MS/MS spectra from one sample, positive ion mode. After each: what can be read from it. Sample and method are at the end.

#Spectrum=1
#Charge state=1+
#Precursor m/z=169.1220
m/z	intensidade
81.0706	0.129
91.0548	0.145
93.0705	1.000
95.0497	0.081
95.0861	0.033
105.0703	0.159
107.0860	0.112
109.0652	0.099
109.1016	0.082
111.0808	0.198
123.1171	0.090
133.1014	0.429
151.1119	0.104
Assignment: Likely formula C10H16O2 ([M+H]+, ion C10H17O2+). Estimated probability 0.85. Eluted at 242 s.
Peak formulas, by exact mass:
- 81.0706: C6H9+
- 91.0548: C7H7+
- 93.0705: C7H9+
- 95.0497: C6H7O+
- 105.0703: C8H9+
- 107.0860: C8H11+
- 109.0652: C7H9O+
- 109.1016: C8H13+
- 111.0808: C7H11O+
- 123.1171: C9H15+
- 133.1014: C10H13+
- 151.1119: C10H15O+

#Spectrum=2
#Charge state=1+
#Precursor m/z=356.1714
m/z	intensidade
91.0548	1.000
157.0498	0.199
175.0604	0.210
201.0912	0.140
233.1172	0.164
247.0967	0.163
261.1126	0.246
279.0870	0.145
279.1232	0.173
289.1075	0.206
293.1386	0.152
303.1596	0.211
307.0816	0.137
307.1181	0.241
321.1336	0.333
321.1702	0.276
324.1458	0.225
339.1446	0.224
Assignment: Composition C17H26NO7+; not identified further. Estimated probability 0.93. Eluted at 243 s.
Peak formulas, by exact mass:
- 91.0548: C7H7+
- 157.0498: C7H9O4+
- 175.0604: C7H11O5+
- 233.1172: C14H17O3+
- 247.0967: C14H15O4+
- 261.1126: C15H17O4+
- 279.0870: C14H15O6+
- 279.1232: C15H19O5+
- 289.1075: C16H17O5+
- 293.1386: C16H21O5+
- 307.1181: C16H19O6+
- 321.1336: C17H21O6+
- 324.1458: C16H22NO6+
- 339.1446: C17H23O7+

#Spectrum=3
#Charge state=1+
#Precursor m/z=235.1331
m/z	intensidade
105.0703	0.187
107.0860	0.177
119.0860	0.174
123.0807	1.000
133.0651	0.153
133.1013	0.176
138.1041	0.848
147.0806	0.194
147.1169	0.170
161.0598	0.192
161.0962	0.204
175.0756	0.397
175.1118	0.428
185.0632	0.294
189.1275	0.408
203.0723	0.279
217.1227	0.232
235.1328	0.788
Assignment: Composition C14H19O3+; not identified further. Estimated probability 1.00. Eluted at 243 s.
Peak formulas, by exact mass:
- 105.0703: C8H9+
- 107.0860: C8H11+
- 119.0860: C9H11+
- 123.0807: C8H11O+
- 133.0651: C9H9O+
- 133.1013: C10H13+
- 147.0806: C10H11O+
- 147.1169: C11H15+
- 161.0598: C10H9O2+
- 161.0962: C11H13O+
- 175.0756: C11H11O2+
- 175.1118: C12H15O+
- 189.1275: C13H17O+
- 217.1227: C14H17O2+
- 235.1328: precursor

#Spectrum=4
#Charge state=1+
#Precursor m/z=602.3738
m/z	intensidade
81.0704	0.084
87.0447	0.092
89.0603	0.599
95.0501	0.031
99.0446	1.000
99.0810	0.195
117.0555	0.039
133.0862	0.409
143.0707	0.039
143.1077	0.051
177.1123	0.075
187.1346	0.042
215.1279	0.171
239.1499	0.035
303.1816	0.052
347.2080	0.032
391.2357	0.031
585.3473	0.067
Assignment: Likely formula C27H52O13 ([M+NH4]+, ion C27H56NO13+). Estimated probability 0.98. Eluted at 243 s.
Peak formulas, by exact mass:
- 81.0704: C6H9+
- 87.0447: C4H7O2+
- 89.0603: C4H9O2+
- 99.0446: C5H7O2+
- 99.0810: C6H11O+
- 133.0862: C6H13O3+
- 143.1077: C8H15O2+
- 177.1123: C8H17O4+
- 215.1279: C11H19O4+
- 303.1816: C15H27O6+

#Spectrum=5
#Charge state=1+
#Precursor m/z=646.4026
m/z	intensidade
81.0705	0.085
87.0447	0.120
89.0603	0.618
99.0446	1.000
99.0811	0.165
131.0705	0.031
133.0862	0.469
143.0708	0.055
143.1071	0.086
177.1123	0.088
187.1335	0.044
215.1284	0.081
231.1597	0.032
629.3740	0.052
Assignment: Likely formula C29H56O14 ([M+NH4]+, ion C29H60NO14+). Likely class: Carboxylic acids and derivatives. Estimated probability 0.97. Eluted at 245 s.
Structure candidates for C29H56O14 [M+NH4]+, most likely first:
- C#CCOCCOCCOCCOCCOCCOCCOCCOCCOCCOCCOCCOCCOCCO, p=0.21
- other, p=0.79
Peak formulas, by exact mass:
- 81.0705: C6H9+
- 87.0447: C4H7O2+
- 89.0603: C4H9O2+
- 99.0446: C5H7O2+
- 99.0811: C6H11O+
- 133.0862: C6H13O3+
- 143.0708: C7H11O3+
- 143.1071: C8H15O2+
- 177.1123: C8H17O4+
- 187.1335: C10H19O3+
- 215.1284: C11H19O4+
- 629.3740: C29H57O14+

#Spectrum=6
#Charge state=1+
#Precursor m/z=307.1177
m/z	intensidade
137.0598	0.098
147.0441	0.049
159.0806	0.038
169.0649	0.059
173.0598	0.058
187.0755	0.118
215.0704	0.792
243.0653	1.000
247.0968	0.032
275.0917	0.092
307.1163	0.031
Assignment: Composition C16H19O6+; not identified further. Estimated probability 0.99. Eluted at 247 s.
Peak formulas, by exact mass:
- 137.0598: C8H9O2+
- 147.0441: C9H7O2+
- 169.0649: C12H9O+
- 173.0598: C11H9O2+
- 187.0755: C12H11O2+
- 215.0704: C13H11O3+
- 243.0653: C14H11O4+
- 275.0917: C15H15O5+
- 307.1163: precursor

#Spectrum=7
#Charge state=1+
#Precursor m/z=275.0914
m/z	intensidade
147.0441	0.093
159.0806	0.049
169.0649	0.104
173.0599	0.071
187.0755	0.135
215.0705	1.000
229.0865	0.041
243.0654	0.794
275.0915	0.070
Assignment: Composition C15H15O5+; not identified further. Estimated probability 1.00. Eluted at 247 s.
Peak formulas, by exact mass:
- 147.0441: C9H7O2+
- 159.0806: C11H11O+
- 169.0649: C12H9O+
- 173.0599: C11H9O2+
- 187.0755: C12H11O2+
- 215.0705: C13H11O3+
- 229.0865: C14H13O3+
- 243.0654: C14H11O4+
- 275.0915: precursor

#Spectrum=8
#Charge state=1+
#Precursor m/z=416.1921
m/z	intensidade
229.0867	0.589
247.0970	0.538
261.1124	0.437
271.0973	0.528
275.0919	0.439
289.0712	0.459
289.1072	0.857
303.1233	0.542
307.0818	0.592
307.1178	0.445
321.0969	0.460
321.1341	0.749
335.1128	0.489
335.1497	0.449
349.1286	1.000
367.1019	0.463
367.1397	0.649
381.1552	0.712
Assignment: Likely formula C19H26O9 ([M+NH4]+, ion C19H30NO9+). Estimated probability 0.91. Eluted at 248 s.
Peak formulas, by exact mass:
- 271.0973: C16H15O4+
- 289.1072: C16H17O5+
- 303.1233: C17H19O5+
- 307.1178: C16H19O6+
- 321.0969: C16H17O7+
- 321.1341: C17H21O6+
- 335.1128: C17H19O7+
- 335.1497: C18H23O6+
- 349.1286: C18H21O7+
- 367.1397: C18H23O8+
- 381.1552: C19H25O8+

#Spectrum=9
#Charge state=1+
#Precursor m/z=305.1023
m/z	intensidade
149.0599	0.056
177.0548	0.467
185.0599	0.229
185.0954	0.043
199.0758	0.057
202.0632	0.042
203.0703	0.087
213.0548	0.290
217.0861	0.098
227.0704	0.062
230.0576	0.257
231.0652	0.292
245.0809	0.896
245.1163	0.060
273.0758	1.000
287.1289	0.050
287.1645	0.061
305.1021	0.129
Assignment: Composition C16H17O6+; not identified further. Estimated probability 0.93. Eluted at 248 s.
Peak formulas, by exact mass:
- 149.0599: C9H9O2+
- 177.0548: C10H9O3+
- 185.0599: C12H9O2+
- 199.0758: C13H11O2+
- 203.0703: C12H11O3+
- 213.0548: C13H9O3+
- 217.0861: C13H13O3+
- 227.0704: C14H11O3+
- 230.0576: C13H10O4+•
- 231.0652: C13H11O4+
- 245.0809: C14H13O4+
- 273.0758: C15H13O5+
- 305.1021: precursor

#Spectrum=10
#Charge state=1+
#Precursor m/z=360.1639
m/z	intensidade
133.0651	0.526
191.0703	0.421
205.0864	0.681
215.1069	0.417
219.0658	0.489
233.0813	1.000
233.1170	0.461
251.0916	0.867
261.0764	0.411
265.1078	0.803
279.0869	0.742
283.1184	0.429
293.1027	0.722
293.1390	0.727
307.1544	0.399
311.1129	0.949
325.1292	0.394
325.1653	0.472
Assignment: Likely formula C16H22O8 ([M+NH4]+, ion C16H26NO8+). Estimated probability 0.96. Eluted at 249 s.
Peak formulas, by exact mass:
- 133.0651: C9H9O+
- 191.0703: C11H11O3+
- 215.1069: C14H15O2+
- 233.0813: C13H13O4+
- 251.0916: C13H15O5+
- 261.0764: C14H13O5+
- 265.1078: C14H17O5+
- 279.0869: C14H15O6+
- 283.1184: C14H19O6+
- 293.1027: C15H17O6+
- 311.1129: C15H19O7+
- 325.1292: C16H21O7+

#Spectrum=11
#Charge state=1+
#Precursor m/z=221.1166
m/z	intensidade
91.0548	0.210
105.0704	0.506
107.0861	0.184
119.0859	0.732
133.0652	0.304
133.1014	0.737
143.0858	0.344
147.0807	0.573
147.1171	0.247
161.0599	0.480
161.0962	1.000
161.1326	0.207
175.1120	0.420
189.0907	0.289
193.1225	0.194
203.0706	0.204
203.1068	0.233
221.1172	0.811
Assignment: Composition C13H17O3+; not identified further. Estimated probability 1.00. Eluted at 249 s.
Peak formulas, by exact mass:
- 91.0548: C7H7+
- 105.0704: C8H9+
- 107.0861: C8H11+
- 119.0859: C9H11+
- 133.0652: C9H9O+
- 133.1014: C10H13+
- 143.0858: C11H11+
- 147.0807: C10H11O+
- 147.1171: C11H15+
- 161.0599: C10H9O2+
- 161.0962: C11H13O+
- 175.1120: C12H15O+
- 193.1225: C12H17O2+
- 203.1068: C13H15O2+
- 221.1172: precursor

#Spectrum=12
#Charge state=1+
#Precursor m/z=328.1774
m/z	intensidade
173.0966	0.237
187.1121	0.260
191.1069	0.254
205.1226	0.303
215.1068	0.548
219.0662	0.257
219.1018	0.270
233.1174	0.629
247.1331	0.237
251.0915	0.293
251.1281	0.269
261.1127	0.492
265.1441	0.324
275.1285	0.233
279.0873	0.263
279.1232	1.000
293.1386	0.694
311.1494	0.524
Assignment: Likely formula C16H22O6 ([M+NH4]+, ion C16H26NO6+). Estimated probability 0.98. Eluted at 250 s.
Peak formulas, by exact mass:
- 173.0966: C12H13O+
- 187.1121: C13H15O+
- 191.1069: C12H15O2+
- 205.1226: C13H17O2+
- 215.1068: C14H15O2+
- 219.1018: C13H15O3+
- 233.1174: C14H17O3+
- 247.1331: C15H19O3+
- 251.0915: C13H15O5+
- 251.1281: C14H19O4+
- 261.1127: C15H17O4+
- 265.1441: C15H21O4+
- 275.1285: C16H19O4+
- 279.1232: C15H19O5+
- 293.1386: C16H21O5+
- 311.1494: C16H23O6+

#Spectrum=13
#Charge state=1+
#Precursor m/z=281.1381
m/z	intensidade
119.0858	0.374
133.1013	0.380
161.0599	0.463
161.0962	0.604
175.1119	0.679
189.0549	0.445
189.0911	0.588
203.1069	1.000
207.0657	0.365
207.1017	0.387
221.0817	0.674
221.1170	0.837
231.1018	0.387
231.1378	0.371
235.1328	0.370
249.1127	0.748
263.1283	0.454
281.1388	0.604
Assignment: Composition C15H21O5+; not identified further. Estimated probability 1.00. Eluted at 250 s.
Peak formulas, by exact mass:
- 119.0858: C9H11+
- 133.1013: C10H13+
- 161.0599: C10H9O2+
- 161.0962: C11H13O+
- 175.1119: C12H15O+
- 189.0911: C12H13O2+
- 203.1069: C13H15O2+
- 207.0657: C11H11O4+
- 207.1017: C12H15O3+
- 221.0817: C12H13O4+
- 231.1018: C14H15O3+
- 235.1328: C14H19O3+
- 249.1127: C14H17O4+
- 263.1283: C15H19O4+
- 281.1388: precursor

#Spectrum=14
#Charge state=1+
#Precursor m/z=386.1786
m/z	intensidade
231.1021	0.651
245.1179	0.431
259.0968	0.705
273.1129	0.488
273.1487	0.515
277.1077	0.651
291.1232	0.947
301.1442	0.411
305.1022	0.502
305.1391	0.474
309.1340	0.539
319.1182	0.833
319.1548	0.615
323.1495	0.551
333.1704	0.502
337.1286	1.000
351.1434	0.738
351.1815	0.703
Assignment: Likely formula C18H24O8 ([M+NH4]+, ion C18H28NO8+). Estimated probability 0.96. Eluted at 251 s.
Peak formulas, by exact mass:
- 245.1179: C15H17O3+
- 259.0968: C15H15O4+
- 273.1129: C16H17O4+
- 273.1487: C17H21O3+
- 277.1077: C15H17O5+
- 291.1232: C16H19O5+
- 305.1022: C16H17O6+
- 305.1391: C17H21O5+
- 309.1340: C16H21O6+
- 319.1182: C17H19O6+
- 323.1495: C17H23O6+
- 337.1286: C17H21O7+

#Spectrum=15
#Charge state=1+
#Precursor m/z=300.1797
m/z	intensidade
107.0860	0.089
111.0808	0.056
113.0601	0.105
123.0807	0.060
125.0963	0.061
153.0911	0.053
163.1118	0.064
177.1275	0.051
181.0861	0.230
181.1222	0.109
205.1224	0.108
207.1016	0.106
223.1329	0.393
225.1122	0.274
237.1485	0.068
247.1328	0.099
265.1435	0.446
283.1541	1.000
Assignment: Likely formula C15H22O5 ([M+NH4]+, ion C15H26NO5+). Estimated probability 0.99. Eluted at 252 s.
Peak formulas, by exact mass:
- 107.0860: C8H11+
- 111.0808: C7H11O+
- 113.0601: C6H9O2+
- 123.0807: C8H11O+
- 125.0963: C8H13O+
- 153.0911: C9H13O2+
- 163.1118: C11H15O+
- 177.1275: C12H17O+
- 181.0861: C10H13O3+
- 181.1222: C11H17O2+
- 205.1224: C13H17O2+
- 207.1016: C12H15O3+
- 223.1329: C13H19O3+
- 225.1122: C12H17O4+
- 237.1485: C14H21O3+
- 247.1328: C15H19O3+
- 265.1435: C15H21O4+
- 283.1541: C15H23O5+

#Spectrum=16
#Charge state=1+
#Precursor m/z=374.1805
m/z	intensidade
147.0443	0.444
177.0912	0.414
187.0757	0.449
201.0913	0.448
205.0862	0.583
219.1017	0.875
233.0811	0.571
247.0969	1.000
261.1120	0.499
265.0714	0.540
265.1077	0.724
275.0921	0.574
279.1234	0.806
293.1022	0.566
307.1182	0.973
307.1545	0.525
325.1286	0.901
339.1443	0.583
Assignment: Likely formula C17H24O8 ([M+NH4]+, ion C17H28NO8+). Estimated probability 0.98. Eluted at 253 s.
Peak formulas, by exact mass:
- 147.0443: C9H7O2+
- 177.0912: C11H13O2+
- 187.0757: C12H11O2+
- 201.0913: C13H13O2+
- 205.0862: C12H13O3+
- 247.0969: C14H15O4+
- 261.1120: C15H17O4+
- 265.1077: C14H17O5+
- 275.0921: C15H15O5+
- 279.1234: C15H19O5+
- 293.1022: C15H17O6+
- 307.1182: C16H19O6+
- 325.1286: C16H21O7+
- 339.1443: C17H23O7+

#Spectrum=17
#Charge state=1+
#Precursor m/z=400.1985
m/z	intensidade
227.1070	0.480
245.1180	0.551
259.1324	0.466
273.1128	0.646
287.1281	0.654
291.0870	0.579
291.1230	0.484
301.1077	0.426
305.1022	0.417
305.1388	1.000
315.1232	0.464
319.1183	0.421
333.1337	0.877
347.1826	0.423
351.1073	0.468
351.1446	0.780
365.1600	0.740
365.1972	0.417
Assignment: Likely formula C19H26O8 ([M+NH4]+, ion C19H30NO8+). Estimated probability 0.94. Eluted at 254 s.
Peak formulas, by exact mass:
- 273.1128: C16H17O4+
- 287.1281: C17H19O4+
- 291.1230: C16H19O5+
- 301.1077: C17H17O5+
- 305.1022: C16H17O6+
- 305.1388: C17H21O5+
- 315.1232: C18H19O5+
- 319.1183: C17H19O6+
- 333.1337: C18H21O6+
- 351.1446: C18H23O7+
- 365.1600: C19H25O7+

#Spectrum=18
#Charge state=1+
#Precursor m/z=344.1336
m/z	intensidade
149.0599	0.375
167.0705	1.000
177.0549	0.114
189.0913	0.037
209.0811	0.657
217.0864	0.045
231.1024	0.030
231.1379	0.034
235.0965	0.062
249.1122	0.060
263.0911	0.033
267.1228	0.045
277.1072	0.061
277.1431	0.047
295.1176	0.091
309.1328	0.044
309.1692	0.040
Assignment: Likely formula C15H18O8 ([M+NH4]+, ion C15H22NO8+). Estimated probability 0.94. Eluted at 254 s.
Peak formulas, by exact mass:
- 149.0599: C9H9O2+
- 167.0705: C9H11O3+
- 177.0549: C10H9O3+
- 209.0811: C11H13O4+
- 217.0864: C13H13O3+
- 235.0965: C13H15O4+
- 249.1122: C14H17O4+
- 267.1228: C14H19O5+

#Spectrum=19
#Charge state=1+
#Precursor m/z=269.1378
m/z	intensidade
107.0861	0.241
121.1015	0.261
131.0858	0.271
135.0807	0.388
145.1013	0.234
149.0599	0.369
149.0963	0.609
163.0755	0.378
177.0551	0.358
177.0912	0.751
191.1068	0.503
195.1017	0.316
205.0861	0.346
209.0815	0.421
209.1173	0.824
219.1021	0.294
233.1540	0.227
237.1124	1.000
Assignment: Composition C14H21O5+; not identified further. Estimated probability 1.00. Eluted at 257 s.
Peak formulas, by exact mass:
- 107.0861: C8H11+
- 121.1015: C9H13+
- 131.0858: C10H11+
- 135.0807: C9H11O+
- 145.1013: C11H13+
- 149.0599: C9H9O2+
- 149.0963: C10H13O+
- 163.0755: C10H11O2+
- 177.0912: C11H13O2+
- 191.1068: C12H15O2+
- 195.1017: C11H15O3+
- 205.0861: C12H13O3+
- 209.0815: C11H13O4+
- 209.1173: C12H17O3+
- 219.1021: C13H15O3+
- 237.1124: C13H17O4+

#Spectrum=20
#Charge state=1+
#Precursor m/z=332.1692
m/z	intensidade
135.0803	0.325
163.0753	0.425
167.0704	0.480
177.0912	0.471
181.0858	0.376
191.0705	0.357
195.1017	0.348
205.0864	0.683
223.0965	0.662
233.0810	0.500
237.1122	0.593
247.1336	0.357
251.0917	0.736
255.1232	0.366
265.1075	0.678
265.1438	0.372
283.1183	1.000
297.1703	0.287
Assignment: Likely formula C15H22O7 ([M+NH4]+, ion C15H26NO7+). Estimated probability 0.94. Eluted at 257 s.
Peak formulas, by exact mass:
- 135.0803: C9H11O+
- 163.0753: C10H11O2+
- 167.0704: C9H11O3+
- 177.0912: C11H13O2+
- 181.0858: C10H13O3+
- 195.1017: C11H15O3+
- 205.0864: C12H13O3+
- 223.0965: C12H15O4+
- 233.0810: C13H13O4+
- 237.1122: C13H17O4+
- 251.0917: C13H15O5+
- 255.1232: C13H19O5+
- 265.1075: C14H17O5+
- 283.1183: C14H19O6+

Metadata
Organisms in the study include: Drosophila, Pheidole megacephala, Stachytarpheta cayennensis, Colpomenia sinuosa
Instrument: Q Exactive
Material: seawater dissolved organic matter
Method: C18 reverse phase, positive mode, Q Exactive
Latitude and longitude as deposited: 21.64 N, 158.06 W
Extract: methanol (100%)
Study: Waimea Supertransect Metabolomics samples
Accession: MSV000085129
